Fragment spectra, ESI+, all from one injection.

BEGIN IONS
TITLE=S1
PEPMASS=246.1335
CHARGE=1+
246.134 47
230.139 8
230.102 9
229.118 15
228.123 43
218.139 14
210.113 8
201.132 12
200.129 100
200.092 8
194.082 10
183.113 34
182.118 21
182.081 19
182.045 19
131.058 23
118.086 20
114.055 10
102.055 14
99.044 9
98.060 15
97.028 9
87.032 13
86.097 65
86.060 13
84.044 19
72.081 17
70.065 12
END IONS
The ion is C11H20NO5+. Retention time: 0.4 min.
Peak formulas, by exact mass: 246.134 precursor; 230.102 C10H16NO5+ (loss of CH4); 228.123 C11H18NO4+ (loss of H2O); 218.139 C10H20NO4+ (loss of CO); 210.113 C11H16NO3+ (loss of 2 H2O); 200.129 C10H18NO3+ (loss of CH2O2); 200.092 C9H14NO4+ (loss of C2H6O); 194.082 C10H12NO3+ (loss of CH8O2); 182.118 C10H16NO2+ (loss of CH2O2 + H2O); 182.081 C9H12NO3+ (loss of C2H8O2); 118.086 C5H12NO2+; 114.055 C5H8NO2+; 102.055 C4H8NO2+; 99.044 C5H7O2+; 98.060 C5H8NO+; 97.028 C5H5O2+; 86.097 C5H12N+; 86.060 C4H8NO+; 84.044 C4H6NO+; 72.081 C4H10N+; 70.065 C4H8N+

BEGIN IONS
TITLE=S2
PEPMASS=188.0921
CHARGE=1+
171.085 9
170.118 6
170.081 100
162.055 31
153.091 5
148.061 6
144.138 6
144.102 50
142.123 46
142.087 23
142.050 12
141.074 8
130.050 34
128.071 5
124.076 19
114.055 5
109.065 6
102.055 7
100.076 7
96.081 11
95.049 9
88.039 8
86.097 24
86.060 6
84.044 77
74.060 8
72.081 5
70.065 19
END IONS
The ion is C8H14NO4+. Retention time: 0.4 min.
Peak formulas, by exact mass: 170.081 C8H12NO3+ (loss of H2O); 148.061 C5H10NO4+ (loss of C3H4); 144.102 C7H14NO2+ (loss of CO2); 142.087 C7H12NO2+ (loss of CH2O2); 142.050 C6H8NO3+ (loss of C2H6O); 130.050 C5H8NO3+ (loss of C3H6O); 128.071 C6H10NO2+ (loss of C2H4O2); 124.076 C7H10NO+ (loss of CH2O2 + H2O); 114.055 C5H8NO2+ (loss of C3H6O2); 109.065 C7H9O+ (loss of CH5NO3); 102.055 C4H8NO2+ (loss of C4H6O2); 100.076 C5H10NO+ (loss of C3H4O3); 96.081 C6H10N+ (loss of C2H4O4); 95.049 C6H7O+ (loss of C2H7NO3); 88.039 C3H6NO2+; 86.097 C5H12N+; 86.060 C4H8NO+; 84.044 C4H6NO+; 74.060 C3H8NO+; 72.081 C4H10N+; 70.065 C4H8N+

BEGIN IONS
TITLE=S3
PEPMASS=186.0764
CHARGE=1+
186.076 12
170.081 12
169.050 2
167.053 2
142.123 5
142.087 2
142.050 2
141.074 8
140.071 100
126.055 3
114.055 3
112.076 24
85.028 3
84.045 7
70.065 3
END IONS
The ion is C8H12NO4+. Retention time: 0.4 min.
Peak formulas, by exact mass: 186.076 precursor; 140.071 C7H10NO2+ (loss of CH2O2); 112.076 C6H10NO+ (loss of C2H2O3); 84.045 C4H6NO+
Possible structures for C8H11NO4 [M+H]+ (probability): 1-(2-oxopropanoyl)pyrrolidine-2-carboxylic acid, CC(=O)C(=O)N1CCCC1C(=O)O (0.23); other (0.77)

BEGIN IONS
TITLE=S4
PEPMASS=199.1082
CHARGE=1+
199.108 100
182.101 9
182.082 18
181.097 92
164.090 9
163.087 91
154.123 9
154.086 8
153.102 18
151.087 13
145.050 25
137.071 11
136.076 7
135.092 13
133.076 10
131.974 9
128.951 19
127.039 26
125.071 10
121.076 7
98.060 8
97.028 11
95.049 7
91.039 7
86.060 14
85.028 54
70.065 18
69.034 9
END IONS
Best formula C9H14N2O3 as [M+H]+; not identified further. Retention time: 0.4 min.
Peak formulas, by exact mass: 199.108 precursor; 182.082 C9H12NO3+ (loss of NH3); 181.097 C9H13N2O2+ (loss of H2O); 163.087 C9H11N2O+ (loss of 2 H2O); 154.086 C8H12NO2+ (loss of CH3NO); 153.102 C8H13N2O+ (loss of CH2O2); 151.087 C8H11N2O+ (loss of CH4O2); 137.071 C7H9N2O+ (loss of C2H6O2); 136.076 C8H10NO+ (loss of CH5NO2); 135.092 C8H11N2+ (loss of CH2O2 + H2O); 133.076 C8H9N2+ (loss of CH6O3); 127.039 C6H7O3+ (loss of C3H8N2); 125.071 C6H9N2O+ (loss of C3H6O2); 121.076 C7H9N2+ (loss of C2H6O3); 98.060 C5H8NO+; 97.028 C5H5O2+; 95.049 C6H7O+; 91.039 C3H7O3+; 86.060 C4H8NO+; 85.028 C4H5O2+; 70.065 C4H8N+; 69.034 C4H5O+

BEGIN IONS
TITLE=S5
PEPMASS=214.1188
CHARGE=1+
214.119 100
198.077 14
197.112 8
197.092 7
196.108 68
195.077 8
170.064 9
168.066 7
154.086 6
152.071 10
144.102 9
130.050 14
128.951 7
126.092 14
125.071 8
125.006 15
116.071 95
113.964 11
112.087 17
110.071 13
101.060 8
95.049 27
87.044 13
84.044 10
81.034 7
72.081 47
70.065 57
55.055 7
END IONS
C9H16N3O3+; most likely C9H15N3O3 as [M+H]+. No structure assigned. Retention time: 0.4 min.
Peak formulas, by exact mass: 214.119 precursor; 197.092 C9H13N2O3+ (loss of NH3); 196.108 C9H14N3O2+ (loss of H2O); 168.066 C8H10NO3+ (loss of CH6N2); 154.086 C8H12NO2+ (loss of CH4N2O); 152.071 C8H10NO2+ (loss of CH6N2O); 144.102 C7H14NO2+ (loss of C2H2N2O); 130.050 C5H8NO3+ (loss of C4H8N2); 126.092 C7H12NO+ (loss of C2H4N2O2); 125.071 C6H9N2O+ (loss of C3H7NO2); 116.071 C5H10NO2+ (loss of C4H6N2O); 112.087 C5H10N3+; 110.071 C5H8N3+; 101.060 C5H9O2+; 95.049 C6H7O+; 87.044 C4H7O2+; 84.044 C4H6NO+; 81.034 C5H5O+; 72.081 C4H10N+; 70.065 C4H8N+; 55.055 C4H7+
Possible structures for C9H15N3O3 [M+H]+ (probability): CC(C)C(NC(=O)C=CC(=N)N)C(=O)O (in silico) (0.10); other (0.90)

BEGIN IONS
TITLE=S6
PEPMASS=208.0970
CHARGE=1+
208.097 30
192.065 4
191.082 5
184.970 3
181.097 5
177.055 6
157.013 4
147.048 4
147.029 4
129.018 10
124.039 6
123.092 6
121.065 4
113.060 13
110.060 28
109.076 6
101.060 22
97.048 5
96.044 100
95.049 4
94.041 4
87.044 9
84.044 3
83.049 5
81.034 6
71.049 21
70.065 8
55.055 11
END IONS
The ion is C11H14NO3+. Retention time: 0.5 min.
Peak formulas, by exact mass: 208.097 precursor; 177.055 C10H9O3+ (loss of CH5N); 124.039 C6H6NO2+ (loss of C5H8O); 121.065 C8H9O+ (loss of C3H5NO2); 113.060 C6H9O2+ (loss of C5H5NO); 110.060 C6H8NO+ (loss of C5H6O2); 101.060 C5H9O2+; 96.044 C5H6NO+; 87.044 C4H7O2+; 83.049 C5H7O+; 81.034 C5H5O+; 71.049 C4H7O+; 70.065 C4H8N+; 55.055 C4H7+

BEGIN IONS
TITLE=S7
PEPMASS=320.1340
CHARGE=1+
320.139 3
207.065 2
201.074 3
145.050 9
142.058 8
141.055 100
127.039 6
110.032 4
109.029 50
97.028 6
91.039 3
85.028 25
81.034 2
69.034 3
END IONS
The ion is C13H22NO8+. Likely class: Organooxygen compounds. Retention time: 0.5 min.
Peak formulas, by exact mass: 145.050 C6H9O4+; 141.055 C7H9O3+; 127.039 C6H7O3+; 109.029 C6H5O2+; 97.028 C5H5O2+; 85.028 C4H5O2+

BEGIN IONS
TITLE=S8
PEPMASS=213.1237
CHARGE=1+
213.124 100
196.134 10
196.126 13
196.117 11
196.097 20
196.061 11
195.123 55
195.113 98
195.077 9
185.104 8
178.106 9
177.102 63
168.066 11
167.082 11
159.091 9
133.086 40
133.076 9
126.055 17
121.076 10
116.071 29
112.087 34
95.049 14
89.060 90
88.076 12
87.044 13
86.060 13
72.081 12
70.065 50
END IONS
C10H17N2O3+; most likely C10H16N2O3 as [M+H]+. No structure assigned. Retention time: 0.5 min.
Peak formulas, by exact mass: 213.124 precursor; 196.097 C10H14NO3+ (loss of NH3); 195.113 C10H15N2O2+ (loss of H2O); 177.102 C10H13N2O+ (loss of 2 H2O); 168.066 C8H10NO3+ (loss of C2H7N); 167.082 C8H11N2O2+ (loss of C2H6O); 159.091 C10H11N2+ (loss of 3 H2O); 133.086 C6H13O3+ (loss of C4H4N2); 133.076 C8H9N2+ (loss of C2H8O3); 126.055 C6H8NO2+ (loss of C4H9NO); 121.076 C7H9N2+ (loss of C3H8O3); 116.071 C5H10NO2+ (loss of C5H7NO); 95.049 C6H7O+; 89.060 C4H9O2+; 88.076 C4H10NO+; 87.044 C4H7O2+; 86.060 C4H8NO+; 72.081 C4H10N+; 70.065 C4H8N+
Possible structures for C10H16N2O3 [M+H]+ (probability): OCCc1cnc(CCO)c(CCO)n1 (in silico) (0.13); other (0.87)

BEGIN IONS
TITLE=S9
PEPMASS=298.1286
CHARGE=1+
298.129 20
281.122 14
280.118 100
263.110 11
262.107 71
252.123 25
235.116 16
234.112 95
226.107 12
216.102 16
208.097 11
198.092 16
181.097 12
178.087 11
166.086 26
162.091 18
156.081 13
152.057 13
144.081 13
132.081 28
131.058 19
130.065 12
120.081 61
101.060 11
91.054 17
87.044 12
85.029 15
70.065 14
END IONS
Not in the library, but it fragments like a known compound (O=CC(NC(Cc1ccccc1)C(=O)O)C(O)C(O)C(O)CO) offset by -30.0106 = -CH2O. Likely C14H19NO6, observed as [M+H]+. The scaffold is a hypothesis. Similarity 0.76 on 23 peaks. Retention time: 0.5 min.
Peak formulas, by exact mass: 298.129 precursor; 280.118 C14H18NO5+ (loss of H2O); 262.107 C14H16NO4+ (loss of 2 H2O); 252.123 C13H18NO4+ (loss of CH2O2); 234.112 C13H16NO3+ (loss of CH2O2 + H2O); 216.102 C13H14NO2+ (loss of CH6O4); 208.097 C11H14NO3+ (loss of C3H6O3); 198.092 C13H12NO+; 178.087 C10H12NO2+; 166.086 C9H12NO2+; 162.091 C10H12NO+; 156.081 C11H10N+; 144.081 C10H10N+; 132.081 C9H10N+; 130.065 C9H8N+; 120.081 C8H10N+; 91.054 C7H7+; 87.044 C4H7O2+; 85.029 C4H5O2+

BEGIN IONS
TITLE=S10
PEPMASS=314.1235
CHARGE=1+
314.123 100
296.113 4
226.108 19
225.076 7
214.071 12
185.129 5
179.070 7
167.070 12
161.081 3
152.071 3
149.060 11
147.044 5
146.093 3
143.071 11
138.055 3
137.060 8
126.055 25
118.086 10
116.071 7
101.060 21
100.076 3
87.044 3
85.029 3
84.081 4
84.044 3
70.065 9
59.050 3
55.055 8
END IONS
The ion is C14H20NO7+. Retention time: 0.5 min.
Peak formulas, by exact mass: 314.123 precursor; 296.113 C14H18NO6+ (loss of H2O); 226.108 C11H16NO4+ (loss of C3H4O3); 225.076 C11H13O5+ (loss of C3H7NO2); 214.071 C9H12NO5+; 179.070 C10H11O3+; 167.070 C9H11O3+; 161.081 C7H13O4+; 152.071 C8H10NO2+; 149.060 C9H9O2+; 147.044 C9H7O2+; 143.071 C7H11O3+; 138.055 C7H8NO2+; 137.060 C8H9O2+; 126.055 C6H8NO2+; 118.086 C5H12NO2+; 116.071 C5H10NO2+; 101.060 C5H9O2+; 100.076 C5H10NO+; 87.044 C4H7O2+; 85.029 C4H5O2+; 84.081 C5H10N+; 84.044 C4H6NO+; 70.065 C4H8N+; 59.050 C3H7O+; 55.055 C4H7+

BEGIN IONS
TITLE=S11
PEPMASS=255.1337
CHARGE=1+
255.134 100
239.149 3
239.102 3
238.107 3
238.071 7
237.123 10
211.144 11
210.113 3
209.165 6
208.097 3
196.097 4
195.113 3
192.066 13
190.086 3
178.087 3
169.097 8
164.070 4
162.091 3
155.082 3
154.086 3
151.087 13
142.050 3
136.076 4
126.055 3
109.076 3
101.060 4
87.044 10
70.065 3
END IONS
Tentative composition C12H19N2O4+. Retention time: 0.6 min.
Peak formulas, by exact mass: 255.134 precursor; 239.102 C11H15N2O4+ (loss of CH4); 238.107 C12H16NO4+ (loss of NH3); 237.123 C12H17N2O3+ (loss of H2O); 211.144 C11H19N2O2+ (loss of CO2); 210.113 C11H16NO3+ (loss of CH3NO); 208.097 C11H14NO3+ (loss of CH5NO); 196.097 C10H14NO3+ (loss of C2H5NO); 195.113 C10H15N2O2+ (loss of C2H4O2); 192.066 C10H10NO3+ (loss of C2H9NO); 190.086 C11H12NO2+ (loss of CH7NO2); 178.087 C10H12NO2+ (loss of C2H7NO2); 169.097 C8H13N2O2+ (loss of C4H6O2); 164.070 C9H10NO2+ (loss of C3H9NO2); 162.091 C10H12NO+ (loss of C2H7NO3); 155.082 C7H11N2O2+; 154.086 C8H12NO2+; 151.087 C8H11N2O+; 142.050 C6H8NO3+; 136.076 C8H10NO+; 126.055 C6H8NO2+; 109.076 C6H9N2+; 101.060 C5H9O2+; 87.044 C4H7O2+; 70.065 C4H8N+

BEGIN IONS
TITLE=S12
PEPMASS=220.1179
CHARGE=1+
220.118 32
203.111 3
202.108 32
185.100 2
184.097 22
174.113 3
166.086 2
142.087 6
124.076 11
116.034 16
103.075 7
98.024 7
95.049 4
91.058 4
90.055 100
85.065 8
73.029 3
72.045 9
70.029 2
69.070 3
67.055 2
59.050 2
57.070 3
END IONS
Neutral formula C9H17NO5 ([M+H]+); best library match pantothenic acid, SMILES CC(C)(CO)C(O)C(=O)NCCC(=O)O. No standard was run, so an isomer is possible. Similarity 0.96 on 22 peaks. Retention time: 0.6 min.
Peak formulas, by exact mass: 220.118 precursor; 202.108 C9H16NO4+ (loss of H2O); 184.097 C9H14NO3+ (loss of 2 H2O); 174.113 C8H16NO3+ (loss of CH2O2); 166.086 C9H12NO2+ (loss of 3 H2O); 142.087 C7H12NO2+ (loss of C2H6O3); 124.076 C7H10NO+ (loss of C2H8O4); 116.034 C4H6NO3+ (*C(=O)NCCC(=O)O); 103.075 C5H11O2+ (*C(O)C(C)(C)CO); 98.024 C4H4NO2+; 95.049 C6H7O+; 90.055 C3H8NO2+; 85.065 C5H9O+; 73.029 C3H5O2+; 72.045 C3H6NO+; 70.029 C3H4NO+; 69.070 C5H9+; 67.055 C5H7+; 59.050 C3H7O+; 57.070 C4H9+

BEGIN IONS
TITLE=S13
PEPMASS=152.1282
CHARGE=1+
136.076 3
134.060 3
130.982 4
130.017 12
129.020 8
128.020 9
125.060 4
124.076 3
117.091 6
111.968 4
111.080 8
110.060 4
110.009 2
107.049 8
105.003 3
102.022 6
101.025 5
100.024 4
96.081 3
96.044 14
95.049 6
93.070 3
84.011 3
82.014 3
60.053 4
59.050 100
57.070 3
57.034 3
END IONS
C6H18NO3+; most likely C6H14O3 as [M+NH4]+. No structure assigned. Retention time: 0.6 min.
Peak formulas, by exact mass: 117.091 C6H13O2+ (loss of H2O + NH3); 59.050 C3H7O+ (loss of C3H11NO2)
Possible structures for C6H14O3 [M+NH4]+ (probability): poly(propylene glycol) macromolecule, CC(O)COC(C)CO (0.11); 1,1'-oxydi-2-propanol, CC(O)COCC(C)O (0.07); other (0.82)

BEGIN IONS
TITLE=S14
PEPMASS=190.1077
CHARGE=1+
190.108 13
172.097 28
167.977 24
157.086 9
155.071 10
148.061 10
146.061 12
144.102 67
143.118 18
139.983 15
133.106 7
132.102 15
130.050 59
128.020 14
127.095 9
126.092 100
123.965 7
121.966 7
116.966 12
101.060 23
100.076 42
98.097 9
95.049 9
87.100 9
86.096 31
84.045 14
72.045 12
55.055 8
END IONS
The ion is C8H16NO4+. Likely class: Carboxylic acids and derivatives. Retention time: 0.6 min.
Peak formulas, by exact mass: 190.108 precursor; 172.097 C8H14NO3+ (loss of H2O); 155.071 C8H11O3+ (loss of H2O + NH3); 148.061 C5H10NO4+ (loss of C3H6); 144.102 C7H14NO2+ (loss of CH2O2); 132.102 C6H14NO2+ (loss of C2H2O2); 130.050 C5H8NO3+ (loss of C3H8O); 126.092 C7H12NO+ (loss of CH2O2 + H2O); 101.060 C5H9O2+ (loss of C3H7NO2); 100.076 C5H10NO+ (loss of C3H6O3); 98.097 C6H12N+ (loss of C2H4O4); 95.049 C6H7O+ (loss of C2H9NO3); 86.096 C5H12N+; 84.045 C4H6NO+; 72.045 C3H6NO+; 55.055 C4H7+

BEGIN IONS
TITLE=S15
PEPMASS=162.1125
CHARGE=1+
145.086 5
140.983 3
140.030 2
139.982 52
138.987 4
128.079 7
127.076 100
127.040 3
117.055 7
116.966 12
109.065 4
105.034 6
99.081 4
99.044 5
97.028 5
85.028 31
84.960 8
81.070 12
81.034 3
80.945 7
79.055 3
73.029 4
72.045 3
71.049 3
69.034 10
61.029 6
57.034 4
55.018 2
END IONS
C7H16NO3+; most likely C7H12O3 as [M+NH4]+. No structure assigned. Retention time: 0.6 min.
Peak formulas, by exact mass: 145.086 C7H13O3+ (loss of NH3); 127.076 C7H11O2+ (loss of H2O + NH3); 117.055 C5H9O3+ (loss of C2H7N); 99.044 C5H7O2+ (loss of C2H9NO); 85.028 C4H5O2+ (loss of C3H11NO); 81.070 C6H9+ (loss of CH7NO3); 69.034 C4H5O+ (loss of C3H11NO2); 61.029 C2H5O2+

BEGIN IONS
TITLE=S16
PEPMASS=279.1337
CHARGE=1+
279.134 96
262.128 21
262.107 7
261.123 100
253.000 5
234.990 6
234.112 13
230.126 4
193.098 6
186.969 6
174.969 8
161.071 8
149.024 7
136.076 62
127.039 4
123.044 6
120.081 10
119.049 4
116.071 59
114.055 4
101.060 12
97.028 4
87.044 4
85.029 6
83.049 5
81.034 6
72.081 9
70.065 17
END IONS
C14H19N2O4+; most likely C14H18N2O4 as [M+H]+. No structure assigned. Retention time: 0.6 min.
Peak formulas, by exact mass: 279.134 precursor; 262.107 C14H16NO4+ (loss of NH3); 261.123 C14H17N2O3+ (loss of H2O); 234.112 C13H16NO3+ (loss of CH3NO); 193.098 C10H13N2O2+ (loss of C4H6O2); 161.071 C9H9N2O+; 149.024 C8H5O3+; 136.076 C8H10NO+; 127.039 C6H7O3+; 123.044 C7H7O2+; 120.081 C8H10N+; 116.071 C5H10NO2+; 114.055 C5H8NO2+; 101.060 C5H9O2+; 97.028 C5H5O2+; 87.044 C4H7O2+; 85.029 C4H5O2+; 83.049 C5H7O+; 81.034 C5H5O+; 72.081 C4H10N+; 70.065 C4H8N+
Possible structures for C14H18N2O4 [M+H]+ (probability): tyrosyl-proline, NC(Cc1ccc(O)cc1)C(=O)N1CCCC1C(=O)O (0.30); other (0.70)

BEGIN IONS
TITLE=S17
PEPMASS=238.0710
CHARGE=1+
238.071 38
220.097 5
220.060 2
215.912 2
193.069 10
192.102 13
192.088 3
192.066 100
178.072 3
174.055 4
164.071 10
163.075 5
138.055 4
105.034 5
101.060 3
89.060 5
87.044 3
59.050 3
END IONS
C11H12NO5+; most likely C11H11NO5 as [M+H]+. No structure assigned. Retention time: 0.7 min.
Peak formulas, by exact mass: 238.071 precursor; 192.066 C10H10NO3+ (loss of CH2O2); 174.055 C10H8NO2+ (loss of CH2O2 + H2O); 164.071 C9H10NO2+ (loss of C2H2O3); 163.075 C10H11O2+ (loss of CHNO3); 138.055 C7H8NO2+; 105.034 C7H5O+

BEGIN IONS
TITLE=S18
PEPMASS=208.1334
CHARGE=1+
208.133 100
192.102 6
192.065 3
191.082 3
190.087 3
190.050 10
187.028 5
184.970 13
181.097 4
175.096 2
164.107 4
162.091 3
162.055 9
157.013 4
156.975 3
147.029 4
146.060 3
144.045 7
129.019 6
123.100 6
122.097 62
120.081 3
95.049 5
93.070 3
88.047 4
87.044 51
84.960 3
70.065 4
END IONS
The ion is C12H18NO2+. Retention time: 0.7 min.
Peak formulas, by exact mass: 208.133 precursor; 192.102 C11H14NO2+ (loss of CH4); 164.107 C10H14NO+ (loss of C2H4O); 162.091 C10H12NO+ (loss of C2H6O); 146.060 C9H8NO+ (loss of C3H10O); 122.097 C8H12N+ (loss of C4H6O2); 120.081 C8H10N+ (loss of C4H8O2); 95.049 C6H7O+; 93.070 C7H9+; 87.044 C4H7O2+; 70.065 C4H8N+
Possible structures for C12H18NO2 [M]+ (probability): 4-(2,4,6-trimethylpyridin-1-ium-1-yl)butanoic acid, Cc1cc(C)[n+](CCCC(=O)O)c(C)c1 (0.44); other (0.56)

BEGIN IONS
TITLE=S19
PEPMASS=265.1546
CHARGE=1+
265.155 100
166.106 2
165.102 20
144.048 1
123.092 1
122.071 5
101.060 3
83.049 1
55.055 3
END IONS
The ion is C14H21N2O3+. Retention time: 0.7 min.
Peak formulas, by exact mass: 265.155 precursor; 165.102 C9H13N2O+; 123.092 C7H11N2+; 101.060 C5H9O2+; 83.049 C5H7O+; 55.055 C4H7+

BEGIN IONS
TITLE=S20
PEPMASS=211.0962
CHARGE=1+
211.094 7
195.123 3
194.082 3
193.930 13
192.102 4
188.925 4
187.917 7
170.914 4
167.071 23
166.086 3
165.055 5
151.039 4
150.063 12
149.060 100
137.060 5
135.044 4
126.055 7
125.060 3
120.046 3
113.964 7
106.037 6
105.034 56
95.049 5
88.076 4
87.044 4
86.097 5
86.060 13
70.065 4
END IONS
The ion is C11H15O4+. May be an in-source fragment. Retention time: 0.8 min.
Peak formulas, by exact mass: 211.094 precursor; 167.071 C9H11O3+ (loss of C2H4O); 165.055 C9H9O3+ (loss of C2H6O); 151.039 C8H7O3+ (loss of C3H8O); 149.060 C9H9O2+ (loss of C2H6O2); 137.060 C8H9O2+ (loss of C3H6O2); 105.034 C7H5O+; 95.049 C6H7O+; 87.044 C4H7O2+

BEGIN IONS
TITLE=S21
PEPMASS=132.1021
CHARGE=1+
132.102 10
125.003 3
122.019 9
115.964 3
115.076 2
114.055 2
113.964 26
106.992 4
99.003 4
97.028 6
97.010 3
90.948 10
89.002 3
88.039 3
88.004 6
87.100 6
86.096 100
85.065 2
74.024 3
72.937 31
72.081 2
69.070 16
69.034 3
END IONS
C6H14NO2+; most likely C6H13NO2 as [M+H]+. No structure assigned. Retention time: 0.8 min.
Peak formulas, by exact mass: 132.102 precursor; 86.096 C5H12N+ (loss of CH2O2); 69.070 C5H9+ (loss of CH5NO2)
Possible structures for C6H13NO2 [M+H]+ (probability): Leucine, CC(C)CC(N)C(=O)O (0.22); Isoleucine, CCC(C)C(N)C(=O)O (0.12); Norleucine, CCCCC(N)C(=O)O (0.05); other (0.61)

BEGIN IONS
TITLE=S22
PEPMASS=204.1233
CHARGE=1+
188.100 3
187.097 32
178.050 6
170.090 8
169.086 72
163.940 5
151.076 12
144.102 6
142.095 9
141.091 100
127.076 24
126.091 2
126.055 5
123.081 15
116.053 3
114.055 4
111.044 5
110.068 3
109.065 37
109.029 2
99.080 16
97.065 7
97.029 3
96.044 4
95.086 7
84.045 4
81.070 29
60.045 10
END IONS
The ion is C9H18NO4+. Retention time: 0.8 min.
Peak formulas, by exact mass: 187.097 C9H15O4+ (loss of NH3); 169.086 C9H13O3+ (loss of H2O + NH3); 151.076 C9H11O2+ (loss of 2 H2O + NH3); 141.091 C8H13O2+ (loss of CH5NO2); 127.076 C7H11O2+ (loss of C2H7NO2); 123.081 C8H11O+ (loss of CH7NO3); 111.044 C6H7O2+ (loss of C3H11NO2); 109.065 C7H9O+ (loss of C2H9NO3); 99.080 C6H11O+; 97.065 C6H9O+; 95.086 C7H11+; 81.070 C6H9+
